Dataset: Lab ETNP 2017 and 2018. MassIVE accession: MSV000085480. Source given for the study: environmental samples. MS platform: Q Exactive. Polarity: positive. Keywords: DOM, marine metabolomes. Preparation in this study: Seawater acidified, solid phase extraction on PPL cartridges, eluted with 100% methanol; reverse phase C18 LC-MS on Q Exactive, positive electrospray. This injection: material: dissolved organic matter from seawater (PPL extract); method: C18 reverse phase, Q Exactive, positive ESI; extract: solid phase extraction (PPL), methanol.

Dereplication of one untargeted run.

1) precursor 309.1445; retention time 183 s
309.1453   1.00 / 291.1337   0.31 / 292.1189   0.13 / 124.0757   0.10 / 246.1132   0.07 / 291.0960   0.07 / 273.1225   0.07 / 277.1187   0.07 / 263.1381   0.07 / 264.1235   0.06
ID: Composition C15H21N2O5+; not identified further. (p = 0.99).
Peaks:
- m/z 124.0757 C7H10NO+
- m/z 246.1132 C14H16NO3+ loss of CH5NO2
- m/z 264.1235 C14H18NO4+ loss of CH3NO
- m/z 277.1187 C14H17N2O4+ loss of CH4O
- m/z 291.1337 C15H19N2O4+ loss of H2O
- m/z 292.1189 C15H18NO5+ loss of NH3
- m/z 309.1453 precursor

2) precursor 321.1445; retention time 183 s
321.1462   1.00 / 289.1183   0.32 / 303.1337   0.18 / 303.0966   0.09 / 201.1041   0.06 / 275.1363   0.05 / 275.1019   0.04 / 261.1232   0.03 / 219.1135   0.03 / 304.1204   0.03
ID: Composition C16H21N2O5+; not identified further. (p = 0.96).
Peaks:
- m/z 219.1135 C12H15N2O2+
- m/z 261.1232 C14H17N2O3+ loss of C2H4O2
- m/z 275.1019 C14H15N2O4+ loss of C2H6O
- m/z 289.1183 C15H17N2O4+ loss of CH4O
- m/z 303.1337 C16H19N2O4+ loss of H2O
- m/z 321.1462 precursor

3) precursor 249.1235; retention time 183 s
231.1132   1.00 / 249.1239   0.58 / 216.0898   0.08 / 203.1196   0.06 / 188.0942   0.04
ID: Likely formula C13H16N2O3 ([M+H]+, ion C13H17N2O3+). (p = 0.90).
Possible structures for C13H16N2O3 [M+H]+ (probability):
- Cc1c(N)c(O)c2c(C)c3n(c2c1O)CCC3O: 5%
- Cc1c(CO)c2c(n1C)C(=O)C=C(N(C)C)C2=O: 5%
- CC1=C(N2CC2)C(=O)C(CCO)=C(N2CC2)C1=O: 3%
- something else: 87%
Peaks:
- m/z 231.1132 C13H15N2O2+ loss of H2O
- m/z 249.1239 precursor

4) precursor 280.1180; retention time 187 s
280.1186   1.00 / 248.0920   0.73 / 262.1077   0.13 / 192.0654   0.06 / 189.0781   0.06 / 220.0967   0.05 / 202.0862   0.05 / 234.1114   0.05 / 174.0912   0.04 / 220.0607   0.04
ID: Composition C14H18NO5+; not identified further. (p = 1.00).
Peaks:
- m/z 174.0912 C11H12NO+
- m/z 192.0654 C10H10NO3+ loss of C4H8O2
- m/z 202.0862 C12H12NO2+ loss of C2H6O3
- m/z 220.0607 C11H10NO4+ loss of C3H8O
- m/z 220.0967 C12H14NO3+ loss of C2H4O2
- m/z 248.0920 C13H14NO4+ loss of CH4O
- m/z 262.1077 C14H16NO4+ loss of H2O
- m/z 280.1186 precursor

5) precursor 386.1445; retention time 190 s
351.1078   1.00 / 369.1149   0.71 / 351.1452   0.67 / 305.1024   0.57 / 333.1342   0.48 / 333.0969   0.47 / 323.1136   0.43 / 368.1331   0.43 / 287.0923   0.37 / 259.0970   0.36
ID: Composition C17H24NO9+; not identified further. (p = 1.00).
Peaks:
- m/z 259.0970 C15H15O4+
- m/z 287.0923 C16H15O5+ loss of CH9NO4
- m/z 305.1024 C16H17O6+ loss of CH7NO3
- m/z 323.1136 C16H19O7+ loss of CH5NO2
- m/z 333.0969 C17H17O7+ loss of 2 H2O + NH3
- m/z 351.1078 C17H19O8+ loss of H2O + NH3
- m/z 368.1331 C17H22NO8+ loss of H2O

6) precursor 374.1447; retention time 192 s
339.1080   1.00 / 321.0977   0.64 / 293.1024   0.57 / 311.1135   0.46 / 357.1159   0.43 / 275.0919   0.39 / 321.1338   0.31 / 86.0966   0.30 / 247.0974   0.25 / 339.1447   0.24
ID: Composition C16H24NO9+; not identified further. (p = 1.00).
Peaks:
- m/z 247.0974 C14H15O4+
- m/z 275.0919 C15H15O5+ loss of CH9NO4
- m/z 293.1024 C15H17O6+ loss of CH7NO3
- m/z 311.1135 C15H19O7+ loss of CH5NO2
- m/z 321.0977 C16H17O7+ loss of 2 H2O + NH3
- m/z 339.1080 C16H19O8+ loss of H2O + NH3

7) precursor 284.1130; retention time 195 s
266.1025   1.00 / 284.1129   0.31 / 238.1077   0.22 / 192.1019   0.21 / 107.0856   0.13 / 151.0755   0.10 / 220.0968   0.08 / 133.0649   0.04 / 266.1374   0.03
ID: Composition C13H18NO6+; not identified further. (p = 1.00).
Peaks:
- m/z 107.0856 C8H11+
- m/z 151.0755 C9H11O2+
- m/z 192.1019 C11H14NO2+ loss of C2H4O4
- m/z 220.0968 C12H14NO3+ loss of CH2O2 + H2O
- m/z 238.1077 C12H16NO4+ loss of CH2O2
- m/z 266.1025 C13H16NO5+ loss of H2O
- m/z 284.1129 precursor

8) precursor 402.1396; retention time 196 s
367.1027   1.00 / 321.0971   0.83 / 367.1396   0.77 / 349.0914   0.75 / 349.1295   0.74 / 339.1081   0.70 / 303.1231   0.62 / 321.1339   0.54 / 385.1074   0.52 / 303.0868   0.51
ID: Likely formula C17H20O10 ([M+NH4]+, ion C17H24NO10+). (p = 0.95).
Peaks:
- m/z 303.0868 C16H15O6+ loss of CH9NO4
- m/z 321.0971 C16H17O7+ loss of CH7NO3
- m/z 339.1081 C16H19O8+ loss of CH5NO2
- m/z 349.0914 C17H17O8+ loss of 2 H2O + NH3
- m/z 367.1027 C17H19O9+ loss of H2O + NH3

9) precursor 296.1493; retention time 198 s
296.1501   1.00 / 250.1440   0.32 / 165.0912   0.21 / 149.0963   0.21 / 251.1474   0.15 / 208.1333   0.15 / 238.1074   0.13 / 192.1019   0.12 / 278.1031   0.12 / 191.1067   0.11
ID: Likely formula C15H21NO5 ([M+H]+, ion C15H22NO5+). (p = 0.89).
Peaks:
- m/z 149.0963 C10H13O+
- m/z 165.0912 C10H13O2+
- m/z 191.1067 C12H15O2+
- m/z 192.1019 C11H14NO2+
- m/z 208.1333 C12H18NO2+ loss of C3H4O3
- m/z 238.1074 C12H16NO4+ loss of C3H6O
- m/z 250.1440 C14H20NO3+ loss of CH2O2
- m/z 296.1501 precursor

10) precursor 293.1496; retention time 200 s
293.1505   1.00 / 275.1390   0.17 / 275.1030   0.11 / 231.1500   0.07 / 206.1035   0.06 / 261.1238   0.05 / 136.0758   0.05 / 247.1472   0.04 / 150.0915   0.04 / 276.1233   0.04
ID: Composition C15H21N2O4+; not identified further. (p = 0.99).
Peaks:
- m/z 136.0758 C8H10NO+
- m/z 150.0915 C9H12NO+
- m/z 231.1500 C14H19N2O+ loss of CH2O3
- m/z 261.1238 C14H17N2O3+ loss of CH4O
- m/z 275.1390 C15H19N2O3+ loss of H2O
- m/z 276.1233 C15H18NO4+ loss of NH3
- m/z 293.1505 precursor

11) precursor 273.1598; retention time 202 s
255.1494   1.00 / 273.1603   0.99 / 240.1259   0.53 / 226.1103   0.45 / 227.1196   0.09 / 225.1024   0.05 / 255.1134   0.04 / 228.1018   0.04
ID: Composition C16H21N2O2+; not identified further. (p = 1.00).
Peaks:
- m/z 225.1024 C14H13N2O+ loss of C2H8O
- m/z 226.1103 C14H14N2O+•
- m/z 228.1018 C14H14NO2+ loss of C2H7N
- m/z 240.1259 C15H16N2O+•
- m/z 255.1494 C16H19N2O+ loss of H2O
- m/z 273.1603 precursor

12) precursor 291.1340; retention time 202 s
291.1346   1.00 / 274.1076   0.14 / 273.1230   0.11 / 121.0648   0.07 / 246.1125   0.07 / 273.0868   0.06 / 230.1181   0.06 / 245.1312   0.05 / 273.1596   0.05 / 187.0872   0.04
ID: Composition C15H19N2O4+; not identified further. (p = 0.98).
Peaks:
- m/z 121.0648 C8H9O+
- m/z 187.0872 C11H11N2O+
- m/z 230.1181 C14H16NO2+ loss of CH3NO2
- m/z 246.1125 C14H16NO3+ loss of CH3NO
- m/z 273.1230 C15H17N2O3+ loss of H2O
- m/z 274.1076 C15H16NO4+ loss of NH3
- m/z 291.1346 precursor

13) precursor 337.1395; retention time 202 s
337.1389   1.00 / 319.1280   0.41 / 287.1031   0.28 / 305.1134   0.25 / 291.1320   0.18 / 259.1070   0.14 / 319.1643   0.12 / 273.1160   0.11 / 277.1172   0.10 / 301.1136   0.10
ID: Composition C16H21N2O6+; not identified further. (p = 0.95).
Peaks:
- m/z 259.1070 C14H15N2O3+ loss of C2H6O3
- m/z 287.1031 C15H15N2O4+ loss of CH6O2
- m/z 305.1134 C15H17N2O5+ loss of CH4O
- m/z 319.1280 C16H19N2O5+ loss of H2O
- m/z 337.1389 precursor

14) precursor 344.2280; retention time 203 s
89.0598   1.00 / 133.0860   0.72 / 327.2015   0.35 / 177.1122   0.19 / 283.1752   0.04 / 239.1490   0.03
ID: [M+NH4]+ of C14H30O8: heptaethylene glycol, OCCOCCOCCOCCOCCOCCOCCO. (p = 0.96).
Possible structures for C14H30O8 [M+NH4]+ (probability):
- heptaethylene glycol, OCCOCCOCCOCCOCCOCCOCCO: 96%
- something else: 4%
Peaks:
- m/z 89.0598 C4H9O2+
- m/z 133.0860 C6H13O3+
- m/z 177.1122 C8H17O4+
- m/z 283.1752 C12H27O7+ loss of C2H7NO
- m/z 327.2015 C14H31O8+ loss of NH3

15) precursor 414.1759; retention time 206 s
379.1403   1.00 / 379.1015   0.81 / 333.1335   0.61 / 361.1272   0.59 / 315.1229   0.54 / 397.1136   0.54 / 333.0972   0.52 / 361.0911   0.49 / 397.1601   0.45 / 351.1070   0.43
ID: Likely formula C19H24O9 ([M+NH4]+, ion C19H28NO9+). (p = 0.95).
Peaks:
- m/z 315.1229 C18H19O5+ loss of CH9NO4
- m/z 333.0972 C17H17O7+ loss of C2H11NO2
- m/z 333.1335 C18H21O6+ loss of CH7NO3
- m/z 351.1070 C17H19O8+ loss of C2H9NO
- m/z 361.1272 C19H21O7+ loss of 2 H2O + NH3
- m/z 379.1403 C19H23O8+ loss of H2O + NH3

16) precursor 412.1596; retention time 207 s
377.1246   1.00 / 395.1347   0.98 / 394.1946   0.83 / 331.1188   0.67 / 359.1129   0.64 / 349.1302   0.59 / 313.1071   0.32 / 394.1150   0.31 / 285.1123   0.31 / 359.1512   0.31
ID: Composition C19H26NO9+; not identified further. (p = 1.00).
Peaks:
- m/z 285.1123 C17H17O4+
- m/z 313.1071 C18H17O5+ loss of CH9NO4
- m/z 331.1188 C18H19O6+ loss of CH7NO3
- m/z 359.1129 C19H19O7+ loss of 2 H2O + NH3
- m/z 377.1246 C19H21O8+ loss of H2O + NH3
- m/z 395.1347 C19H23O9+ loss of NH3

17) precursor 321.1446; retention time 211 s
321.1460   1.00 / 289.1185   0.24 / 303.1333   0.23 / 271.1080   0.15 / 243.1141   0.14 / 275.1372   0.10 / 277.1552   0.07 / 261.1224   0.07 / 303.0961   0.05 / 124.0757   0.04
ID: Composition C16H21N2O5+; not identified further. (p = 0.97).
Peaks:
- m/z 124.0757 C7H10NO+
- m/z 271.1080 C15H15N2O3+ loss of CH6O2
- m/z 277.1552 C15H21N2O3+ loss of CO2
- m/z 289.1185 C15H17N2O4+ loss of CH4O
- m/z 303.1333 C16H19N2O4+ loss of H2O
- m/z 321.1460 precursor

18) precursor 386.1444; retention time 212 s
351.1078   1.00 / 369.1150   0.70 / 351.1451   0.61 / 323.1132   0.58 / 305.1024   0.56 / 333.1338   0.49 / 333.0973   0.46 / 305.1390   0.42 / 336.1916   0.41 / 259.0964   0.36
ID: Composition C17H24NO9+; not identified further. (p = 1.00).
Peaks:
- m/z 259.0964 C15H15O4+
- m/z 305.1024 C16H17O6+ loss of CH7NO3
- m/z 323.1132 C16H19O7+ loss of CH5NO2
- m/z 333.0973 C17H17O7+ loss of 2 H2O + NH3
- m/z 351.1078 C17H19O8+ loss of H2O + NH3

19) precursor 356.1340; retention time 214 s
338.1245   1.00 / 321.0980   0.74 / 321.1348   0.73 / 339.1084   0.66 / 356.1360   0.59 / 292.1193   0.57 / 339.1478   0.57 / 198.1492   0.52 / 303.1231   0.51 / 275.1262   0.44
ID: Composition C16H22NO8+; not identified further. (p = 0.94).
Peaks:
- m/z 321.0980 C16H17O7+ loss of H2O + NH3
- m/z 338.1245 C16H20NO7+ loss of H2O
- m/z 339.1084 C16H19O8+ loss of NH3
- m/z 356.1360 precursor

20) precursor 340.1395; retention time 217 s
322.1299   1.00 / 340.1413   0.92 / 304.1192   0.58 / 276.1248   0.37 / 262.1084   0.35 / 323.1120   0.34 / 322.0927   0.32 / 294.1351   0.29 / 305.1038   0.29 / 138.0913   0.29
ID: Composition C16H22NO7+; not identified further. (p = 1.00).
Peaks:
- m/z 138.0913 C8H12NO+
- m/z 262.1084 C14H16NO4+ loss of C2H6O3
- m/z 304.1192 C16H18NO5+ loss of 2 H2O
- m/z 322.1299 C16H20NO6+ loss of H2O
- m/z 323.1120 C16H19O7+ loss of NH3
- m/z 340.1413 precursor

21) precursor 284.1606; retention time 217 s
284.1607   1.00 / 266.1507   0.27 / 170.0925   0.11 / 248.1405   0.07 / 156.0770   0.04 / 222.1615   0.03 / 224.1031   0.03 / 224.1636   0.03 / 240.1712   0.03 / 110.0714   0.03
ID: Best ion formula, uncertain: C13H22N3O4+. (p = 0.85).
Peaks:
- m/z 110.0714 C5H8N3+
- m/z 156.0770 C6H10N3O2+
- m/z 170.0925 C7H12N3O2+
- m/z 224.1031 C10H14N3O3+ loss of C3H8O
- m/z 240.1712 C12H22N3O2+ loss of CO2
- m/z 248.1405 C13H18N3O2+ loss of 2 H2O
- m/z 266.1507 C13H20N3O3+ loss of H2O
- m/z 284.1607 precursor

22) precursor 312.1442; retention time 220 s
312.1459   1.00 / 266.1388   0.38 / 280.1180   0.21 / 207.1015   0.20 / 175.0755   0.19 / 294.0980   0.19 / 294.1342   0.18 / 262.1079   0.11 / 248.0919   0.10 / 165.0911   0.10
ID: Likely formula C15H21NO6 ([M+H]+, ion C15H22NO6+). (p = 0.88).
Possible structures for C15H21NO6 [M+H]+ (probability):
- Domoic acid, CC(=CC=CC(C)C(=O)O)C1CNC(C(=O)O)C1CC(=O)O: 21%
- something else: 79%
Peaks:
- m/z 165.0911 C10H13O2+
- m/z 175.0755 C11H11O2+
- m/z 207.1015 C12H15O3+
- m/z 248.0919 C13H14NO4+ loss of C2H8O2
- m/z 262.1079 C14H16NO4+ loss of CH6O2
- m/z 266.1388 C14H20NO4+ loss of CH2O2
- m/z 280.1180 C14H18NO5+ loss of CH4O
- m/z 294.1342 C15H20NO5+ loss of H2O
- m/z 312.1459 precursor

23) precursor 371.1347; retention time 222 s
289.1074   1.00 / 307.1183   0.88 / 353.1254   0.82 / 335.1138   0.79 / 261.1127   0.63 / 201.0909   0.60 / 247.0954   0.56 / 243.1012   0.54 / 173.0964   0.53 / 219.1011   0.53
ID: Likely formula C17H22O9 ([M+H]+, ion C17H23O9+). (p = 0.97).
Peaks:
- m/z 173.0964 C12H13O+
- m/z 201.0909 C13H13O2+
- m/z 219.1011 C13H15O3+
- m/z 243.1012 C15H15O3+
- m/z 261.1127 C15H17O4+
- m/z 289.1074 C16H17O5+ loss of CH6O4
- m/z 307.1183 C16H19O6+ loss of CH2O2 + H2O
- m/z 335.1138 C17H19O7+ loss of 2 H2O

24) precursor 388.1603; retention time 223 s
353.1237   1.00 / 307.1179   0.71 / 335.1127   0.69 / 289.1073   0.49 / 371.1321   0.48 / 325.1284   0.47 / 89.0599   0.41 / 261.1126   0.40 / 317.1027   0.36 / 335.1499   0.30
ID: Likely formula C17H22O9 ([M+NH4]+, ion C17H26NO9+). (p = 0.97).
Peaks:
- m/z 89.0599 C4H9O2+
- m/z 261.1126 C15H17O4+
- m/z 289.1073 C16H17O5+ loss of CH9NO4
- m/z 307.1179 C16H19O6+ loss of CH7NO3
- m/z 317.1027 C17H17O6+ loss of H9NO3
- m/z 325.1284 C16H21O7+ loss of CH5NO2
- m/z 335.1127 C17H19O7+ loss of 2 H2O + NH3
- m/z 353.1237 C17H21O8+ loss of H2O + NH3

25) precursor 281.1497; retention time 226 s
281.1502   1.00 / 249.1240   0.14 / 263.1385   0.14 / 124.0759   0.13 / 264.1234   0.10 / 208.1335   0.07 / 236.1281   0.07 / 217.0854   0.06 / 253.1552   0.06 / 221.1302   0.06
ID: Composition C14H21N2O4+; not identified further. (p = 0.91).
Peaks:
- m/z 124.0759 C7H10NO+
- m/z 208.1335 C12H18NO2+ loss of C2H3NO2
- m/z 217.0854 C13H13O3+ loss of CH8N2O
- m/z 236.1281 C13H18NO3+ loss of CH3NO
- m/z 249.1240 C13H17N2O3+ loss of CH4O
- m/z 253.1552 C13H21N2O3+ loss of CO
- m/z 263.1385 C14H19N2O3+ loss of H2O
- m/z 264.1234 C14H18NO4+ loss of NH3
- m/z 281.1502 precursor

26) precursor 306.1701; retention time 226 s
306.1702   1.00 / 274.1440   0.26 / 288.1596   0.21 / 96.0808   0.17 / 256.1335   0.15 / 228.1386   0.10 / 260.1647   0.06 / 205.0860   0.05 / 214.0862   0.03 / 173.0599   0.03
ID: Likely formula C17H23NO4 ([M+H]+, ion C17H24NO4+). (p = 0.89).
Peaks:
- m/z 96.0808 C6H10N+
- m/z 173.0599 C11H9O2+
- m/z 205.0860 C12H13O3+
- m/z 228.1386 C15H18NO+ loss of C2H6O3
- m/z 256.1335 C16H18NO2+ loss of CH6O2
- m/z 260.1647 C16H22NO2+ loss of CH2O2
- m/z 274.1440 C16H20NO3+ loss of CH4O
- m/z 288.1596 C17H22NO3+ loss of H2O
- m/z 306.1702 precursor

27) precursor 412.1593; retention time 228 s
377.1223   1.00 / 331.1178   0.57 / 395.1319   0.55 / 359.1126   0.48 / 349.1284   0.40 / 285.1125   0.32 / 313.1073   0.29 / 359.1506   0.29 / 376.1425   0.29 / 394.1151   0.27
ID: Likely formula C19H22O9 ([M+NH4]+, ion C19H26NO9+). (p = 0.91).
Peaks:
- m/z 285.1125 C17H17O4+
- m/z 313.1073 C18H17O5+ loss of CH9NO4
- m/z 331.1178 C18H19O6+ loss of CH7NO3
- m/z 349.1284 C18H21O7+ loss of CH5NO2
- m/z 359.1126 C19H19O7+ loss of 2 H2O + NH3
- m/z 377.1223 C19H21O8+ loss of H2O + NH3

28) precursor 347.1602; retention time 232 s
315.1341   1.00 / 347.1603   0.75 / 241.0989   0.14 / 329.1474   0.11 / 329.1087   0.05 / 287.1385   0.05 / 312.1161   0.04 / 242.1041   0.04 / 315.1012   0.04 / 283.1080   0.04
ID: Likely formula C18H22N2O5 ([M+H]+, ion C18H23N2O5+). (p = 0.91).
Peaks:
- m/z 287.1385 C16H19N2O3+ loss of C2H4O2
- m/z 315.1341 C17H19N2O4+ loss of CH4O
- m/z 347.1603 precursor

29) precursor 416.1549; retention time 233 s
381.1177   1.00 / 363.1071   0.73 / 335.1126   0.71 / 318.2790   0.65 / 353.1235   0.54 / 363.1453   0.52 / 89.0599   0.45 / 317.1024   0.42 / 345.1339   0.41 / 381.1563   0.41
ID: Likely formula C18H22O10 ([M+NH4]+, ion C18H26NO10+). (p = 0.96).
Peaks:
- m/z 89.0599 C4H9O2+
- m/z 317.1024 C17H17O6+ loss of CH9NO4
- m/z 335.1126 C17H19O7+ loss of CH7NO3
- m/z 353.1235 C17H21O8+ loss of CH5NO2
- m/z 363.1071 C18H19O8+ loss of 2 H2O + NH3
- m/z 381.1177 C18H21O9+ loss of H2O + NH3

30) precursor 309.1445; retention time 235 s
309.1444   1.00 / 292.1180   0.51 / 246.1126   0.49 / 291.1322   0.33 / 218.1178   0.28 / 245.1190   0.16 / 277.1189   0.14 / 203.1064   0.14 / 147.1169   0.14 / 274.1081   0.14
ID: Composition C15H21N2O5+; not identified further. (p = 0.99).
Peaks:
- m/z 147.1169 C11H15+
- m/z 203.1064 C13H15O2+
- m/z 218.1178 C13H16NO2+ loss of C2H5NO3
- m/z 246.1126 C14H16NO3+ loss of CH5NO2
- m/z 274.1081 C15H16NO4+ loss of H2O + NH3
- m/z 277.1189 C14H17N2O4+ loss of CH4O
- m/z 292.1180 C15H18NO5+ loss of NH3
- m/z 309.1444 precursor

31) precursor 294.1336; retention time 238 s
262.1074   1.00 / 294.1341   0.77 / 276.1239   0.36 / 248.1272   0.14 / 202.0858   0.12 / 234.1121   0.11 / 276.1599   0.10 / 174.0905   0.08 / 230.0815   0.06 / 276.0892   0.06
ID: Likely formula C15H19NO5 ([M+H]+, ion C15H20NO5+). (p = 0.88).
Peaks:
- m/z 202.0858 C12H12NO2+ loss of C3H8O3
- m/z 230.0815 C13H12NO3+ loss of C2H8O2
- m/z 234.1121 C13H16NO3+ loss of C2H4O2
- m/z 262.1074 C14H16NO4+ loss of CH4O
- m/z 276.1239 C15H18NO4+ loss of H2O
- m/z 294.1341 precursor

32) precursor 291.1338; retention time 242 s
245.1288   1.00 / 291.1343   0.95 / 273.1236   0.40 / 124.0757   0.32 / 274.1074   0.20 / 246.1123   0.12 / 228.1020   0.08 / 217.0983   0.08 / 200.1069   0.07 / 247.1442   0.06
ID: Composition C15H19N2O4+; not identified further. (p = 1.00).
Peaks:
- m/z 124.0757 C7H10NO+
- m/z 200.1069 C13H14NO+ loss of C2H5NO3
- m/z 228.1020 C14H14NO2+ loss of CH5NO2
- m/z 245.1288 C14H17N2O2+ loss of CH2O2
- m/z 246.1123 C14H16NO3+ loss of CH3NO
- m/z 247.1442 C14H19N2O2+ loss of CO2
- m/z 273.1236 C15H17N2O3+ loss of H2O
- m/z 274.1074 C15H16NO4+ loss of NH3
- m/z 291.1343 precursor

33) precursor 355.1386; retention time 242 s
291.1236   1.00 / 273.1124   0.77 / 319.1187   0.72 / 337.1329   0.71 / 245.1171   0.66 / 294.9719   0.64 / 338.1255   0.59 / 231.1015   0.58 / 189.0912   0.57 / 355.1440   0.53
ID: Likely formula C17H22O8 ([M+H]+, ion C17H23O8+). (p = 0.91).
Peaks:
- m/z 189.0912 C12H13O2+
- m/z 231.1015 C14H15O3+
- m/z 245.1171 C15H17O3+
- m/z 273.1124 C16H17O4+ loss of CH6O4
- m/z 291.1236 C16H19O5+ loss of CH2O2 + H2O
- m/z 319.1187 C17H19O6+ loss of 2 H2O

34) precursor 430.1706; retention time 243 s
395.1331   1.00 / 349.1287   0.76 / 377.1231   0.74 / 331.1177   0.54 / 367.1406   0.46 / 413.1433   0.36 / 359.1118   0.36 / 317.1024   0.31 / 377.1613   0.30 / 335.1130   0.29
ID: Likely formula C19H24O10 ([M+NH4]+, ion C19H28NO10+). (p = 0.97).
Peaks:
- m/z 317.1024 C17H17O6+
- m/z 331.1177 C18H19O6+ loss of CH9NO4
- m/z 335.1130 C17H19O7+ loss of C2H9NO3
- m/z 349.1287 C18H21O7+ loss of CH7NO3
- m/z 359.1118 C19H19O7+ loss of H9NO3
- m/z 377.1231 C19H21O8+ loss of 2 H2O + NH3
- m/z 395.1331 C19H23O9+ loss of H2O + NH3
- m/z 413.1433 C19H25O10+ loss of NH3

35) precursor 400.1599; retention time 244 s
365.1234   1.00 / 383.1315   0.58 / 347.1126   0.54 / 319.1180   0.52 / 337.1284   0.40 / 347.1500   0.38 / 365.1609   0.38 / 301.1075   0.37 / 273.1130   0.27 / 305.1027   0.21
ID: Likely formula C18H22O9 ([M+NH4]+, ion C18H26NO9+). (p = 0.98).
Peaks:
- m/z 273.1130 C16H17O4+
- m/z 301.1075 C17H17O5+ loss of CH9NO4
- m/z 305.1027 C16H17O6+ loss of C2H9NO3
- m/z 319.1180 C17H19O6+ loss of CH7NO3
- m/z 337.1284 C17H21O7+ loss of CH5NO2
- m/z 347.1126 C18H19O7+ loss of 2 H2O + NH3
- m/z 365.1234 C18H21O8+ loss of H2O + NH3

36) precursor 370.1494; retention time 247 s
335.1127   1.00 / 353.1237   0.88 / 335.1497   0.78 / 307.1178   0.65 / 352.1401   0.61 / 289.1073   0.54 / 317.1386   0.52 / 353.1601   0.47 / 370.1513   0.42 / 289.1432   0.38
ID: Composition C17H24NO8+; not identified further. (p = 0.99).
Peaks:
- m/z 289.1073 C16H17O5+ loss of CH7NO3
- m/z 307.1178 C16H19O6+ loss of CH5NO2
- m/z 335.1127 C17H19O7+ loss of H2O + NH3
- m/z 352.1401 C17H22NO7+ loss of H2O
- m/z 353.1237 C17H21O8+ loss of NH3
- m/z 370.1513 precursor

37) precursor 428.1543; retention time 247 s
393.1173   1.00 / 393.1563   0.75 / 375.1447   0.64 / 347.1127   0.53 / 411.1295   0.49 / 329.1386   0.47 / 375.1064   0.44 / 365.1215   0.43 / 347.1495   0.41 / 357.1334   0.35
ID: Composition C19H26NO10+; not identified further. (p = 0.99).
Peaks:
- m/z 347.1127 C18H19O7+ loss of CH7NO3
- m/z 393.1173 C19H21O9+ loss of H2O + NH3
- m/z 411.1295 C19H23O10+ loss of NH3

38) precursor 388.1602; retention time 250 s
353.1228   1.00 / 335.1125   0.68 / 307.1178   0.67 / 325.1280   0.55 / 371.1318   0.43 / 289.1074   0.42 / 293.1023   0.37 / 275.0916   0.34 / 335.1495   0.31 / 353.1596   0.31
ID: Likely formula C17H22O9 ([M+NH4]+, ion C17H26NO9+). (p = 0.98).
Peaks:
- m/z 275.0916 C15H15O5+
- m/z 289.1074 C16H17O5+ loss of CH9NO4
- m/z 293.1023 C15H17O6+ loss of C2H9NO3
- m/z 307.1178 C16H19O6+ loss of CH7NO3
- m/z 325.1280 C16H21O7+ loss of CH5NO2
- m/z 335.1125 C17H19O7+ loss of 2 H2O + NH3
- m/z 353.1228 C17H21O8+ loss of H2O + NH3
